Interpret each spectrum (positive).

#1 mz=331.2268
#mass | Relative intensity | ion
81.0701 | 382 | C6H9+
93.0700 | 233 | C7H9+
95.0856 | 374 | C7H11+
105.0700 | 321 | C8H9+
119.0857 | 245 | C9H11+
131.0856 | 258 | C10H11+
133.1012 | 267 | C10H13+
145.1013 | 283 | C11H13+
147.1169 | 269 | C11H15+
155.0857 | 238 | C12H11+
173.0963 | 370 | C12H13O+
215.1434 | 342 | C15H19O+
281.1901 | 375 | C20H25O+ (CH6O2 lost)
299.2003 | 1000 | C20H27O2+ (CH4O lost)
Identity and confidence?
Ion formula C21H31O3+; adduct and structure open. tR 10.7 min.
Structure candidates for C21H30O3 [M+H]+, most likely first: CCCCCC=CC=C1C=CC(=O)C1CC=CCCCC(=O)OC (0.07); CCC=CC=COC=CC=CCC=CCC=CCCCC(=O)OC (0.04); CCC=CCCCC=C1C(=O)C=CC1CC=CCCCC(=O)OC (0.03); none of these (0.86)

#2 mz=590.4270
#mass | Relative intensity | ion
85.1014 | 193 | C6H13+
87.0442 | 158 | C4H7O2+
89.0599 | 1000 | 
121.0650 | 296 | C8H9O+
133.0861 | 723 | 
135.0806 | 119 | C9H11O+
147.0805 | 111 | C10H11O+
149.0963 | 111 | C10H13O+
165.0913 | 187 | C10H13O2+
177.1126 | 210 | 
247.2057 | 229 | C17H27O+
270.3156 | 257 | C18H40N+
291.2318 | 428 | C19H31O2+
573.4009 | 165 | C31H57O9+ (NH3 lost)
Identity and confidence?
Ion formula C31H60NO9+; adduct and structure open. Likely class: Phenol ethers. tR 10.7 min.

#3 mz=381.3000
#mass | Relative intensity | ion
85.1013 | 90 | C6H13+
89.0598 | 228 | 
107.0856 | 90 | C8H11+
133.0859 | 89 | 
133.1012 | 98 | C10H13+
179.1431 | 148 | C12H19O+
191.1431 | 90 | C13H19O+
195.1227 | 109 | 
196.1262 | 80 | 
303.2680 | 185 | C21H35O+ (C2H6O3 lost)
331.2632 | 1000 | C22H35O2+ (CH6O2 lost)
349.2202 | 163 | 
363.2891 | 149 | C23H39O3+ (H2O lost)
364.3140 | 118 | 
Annotation?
Ion formula C23H41O4+; adduct and structure open. tR 10.7 min.

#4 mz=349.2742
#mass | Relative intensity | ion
81.0701 | 71 | C6H9+
95.0856 | 85 | C7H11+
107.0857 | 79 | C8H11+
109.1014 | 61 | C8H13+
119.0857 | 70 | C9H11+
121.1013 | 62 | C9H13+
133.1014 | 82 | C10H13+
135.0806 | 57 | C9H11O+
135.1169 | 60 | C10H15+
175.1484 | 56 | C13H19+
191.1432 | 95 | C13H19O+
303.2681 | 275 | C21H35O+ (CH2O2 lost)
331.2633 | 1000 | C22H35O2+ (H2O lost)
349.2744 | 87 | C22H37O3+ precursor
What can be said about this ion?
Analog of 6-Oxocativic acid (CC1=CC(=O)C2C(C)(C)CCCC2(C)C1CCC(C)CC(=O)O); mass difference +28.0313, +C2H4. So [M+H]+ of C22H36O3. Treat the relationship as a lead only. tR 10.8 min.

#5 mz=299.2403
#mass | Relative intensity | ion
77.0058 | 44 | C2H5OS+
81.0701 | 92 | C6H9+
83.0857 | 101 | C6H11+
91.0213 | 33 | C3H7OS+
95.0856 | 123 | C7H11+
97.1013 | 100 | C7H13+
105.0371 | 25 | C4H9OS+
109.1013 | 109 | C8H13+
111.1170 | 65 | C8H15+
123.1169 | 82 | C9H15+
125.1325 | 24 | C9H17+
133.0683 | 24 | C6H13OS+
137.1325 | 42 | C10H17+
299.2401 | 1000 | C18H35OS+ precursor
Best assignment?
Likely formula C18H34OS ([M+H]+, ion C18H35OS+). tR 11.0 min.

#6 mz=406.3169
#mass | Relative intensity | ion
83.0494 | 98 | C5H7O+
95.0857 | 52 | C7H11+
101.0598 | 635 | C5H9O2+
111.0442 | 706 | C6H7O2+
129.0547 | 744 | C6H9O3+
131.1068 | 1000 | C7H15O2+
145.0497 | 88 | C6H9O4+
147.0653 | 635 | C6H11O4+
169.0861 | 88 | C9H13O3+
187.0967 | 165 | C9H15O4+
299.2215 | 960 | 
Identity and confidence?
Likely formula C21H40O6 ([M+NH4]+, ion C21H44NO6+). Likely class: Fatty Acyls. tR 11.0 min.

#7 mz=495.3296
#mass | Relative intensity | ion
81.0700 | 8 | C6H9+
89.0599 | 31 | 
93.0699 | 9 | C7H9+
95.0857 | 9 | C7H11+
99.0440 | 10 | C5H7O2+
109.1012 | 11 | C8H13+
145.0496 | 56 | C6H9O4+
146.0529 | 13 | 
183.0630 | 166 | C7H12NaO4+
195.1228 | 8 | C8H19O5+
277.1299 | 13 | 
278.1320 | 10 | 
335.2559 | 153 | C19H36NaO3+
495.3298 | 1000 | C26H48NaO7+ precursor
Annotation?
Likely formula C26H48O7 ([M+Na]+, ion C26H48NaO7+). tR 11.0 min.

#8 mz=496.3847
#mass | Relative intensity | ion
85.1013 | 168 | C6H13+
87.0441 | 193 | C4H7O2+
89.0597 | 516 | C4H9O2+
103.0390 | 1000 | C4H7O3+
103.0753 | 241 | C5H11O2+
131.0703 | 127 | C6H11O3+
133.0859 | 200 | C6H13O3+
147.0652 | 99 | C6H11O4+
147.1015 | 159 | C7H15O3+
163.0966 | 55 | C7H15O4+
175.0965 | 69 | C8H15O4+
177.1122 | 93 | C8H17O4+
251.1488 | 67 | C11H23O6+
297.1540 | 150 | C12H25O8+
What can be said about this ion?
Likely formula C25H50O8 ([M+NH4]+, ion C25H54NO8+). Likely class: Carboxylic acids and derivatives. tR 11.0 min.
Structure candidates for C25H50O8 [M+NH4]+, most likely first: CCCCCCCCCCCCCOCCOCCOCCOCCOCCOCC(=O)O (0.28); none of these (0.72)

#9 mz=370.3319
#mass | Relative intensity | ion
81.0701 | 526 | C6H9+
83.0857 | 345 | C6H11+
95.0856 | 591 | C7H11+
97.1013 | 386 | C7H13+
109.1013 | 378 | C8H13+
121.1013 | 268 | C9H13+
123.1169 | 320 | C9H15+
141.1274 | 302 | C9H17O+
175.1483 | 491 | C13H19+
177.1640 | 580 | C13H21+
193.1590 | 303 | C13H21O+
195.1745 | 438 | C13H23O+
212.2011 | 1000 | C13H26NO+
228.1960 | 463 | C13H26NO2+
Which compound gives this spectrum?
Best ion formula, uncertain: C22H44NO3+. tR 11.0 min.

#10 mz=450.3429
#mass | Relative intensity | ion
85.1013 | 168 | C6H13+
89.0598 | 312 | C4H9O2+
97.1013 | 45 | C7H13+
99.0441 | 175 | C5H7O2+
101.0235 | 57 | C4H5O3+
103.0755 | 269 | C5H11O2+
133.0861 | 142 | C6H13O3+
145.0497 | 1000 | C6H9O4+
151.0966 | 233 | C6H15O4+
183.2107 | 59 | C13H27+
233.1022 | 374 | C10H17O6+
315.2895 | 87 | C19H39O3+
447.3480 | 41 | 
What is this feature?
Likely formula C23H44O7 ([M+NH4]+, ion C23H48NO7+). tR 11.1 min.
Structure candidates for C23H44O7 [M+NH4]+, most likely first: CCCCCCCCCCCCCOCCOCCOCCOC(=O)CCC(=O)O (in silico) (0.21); none of these (0.79)

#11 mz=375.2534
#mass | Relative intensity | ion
91.0577 | 250 | 
93.0543 | 133 | C3H9O3+
97.1013 | 171 | C7H13+
107.0857 | 149 | C8H11+
125.0962 | 304 | C8H13O+
135.0806 | 203 | C9H11O+
203.1274 | 240 | C10H19O4+
217.1226 | 383 | C14H17O2+
287.0068 | 131 | 
287.2003 | 228 | C19H27O2+ (C4H8O2 lost)
289.0045 | 122 | 
343.2274 | 1000 | C22H31O3+ (CH4O lost)
359.0658 | 176 | 
375.2523 | 695 | C23H35O4+ precursor
What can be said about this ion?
Ion formula C23H35O4+; adduct and structure open. tR 11.2 min.

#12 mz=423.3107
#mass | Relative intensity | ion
81.0701 | 147 | C6H9+
91.0543 | 98 | C7H7+
107.0856 | 109 | C8H11+
109.0648 | 133 | C7H9O+
109.1010 | 94 | C8H13+
133.1011 | 235 | C10H13+
135.0804 | 562 | C9H11O+
149.0960 | 115 | C10H13O+
151.1117 | 170 | C10H15O+
177.1275 | 1000 | C12H17O+
207.1380 | 386 | C13H19O2+
305.2107 | 101 | C19H29O3+
359.2577 | 100 | C23H35O3+ (C2H8O2 lost)
391.2850 | 613 | C24H39O4+ (CH4O lost)
What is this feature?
Ion formula C25H43O5+; adduct and structure open. tR 11.2 min.

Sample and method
Source given for the study: environmental samples
Mass spectrometer: Q Exactive
Preparation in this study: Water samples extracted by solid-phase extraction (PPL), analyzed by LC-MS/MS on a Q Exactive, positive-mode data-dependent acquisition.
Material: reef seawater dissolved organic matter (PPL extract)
Extract: solid-phase extraction (PPL)
Setting: coral reef, Moorea
Title: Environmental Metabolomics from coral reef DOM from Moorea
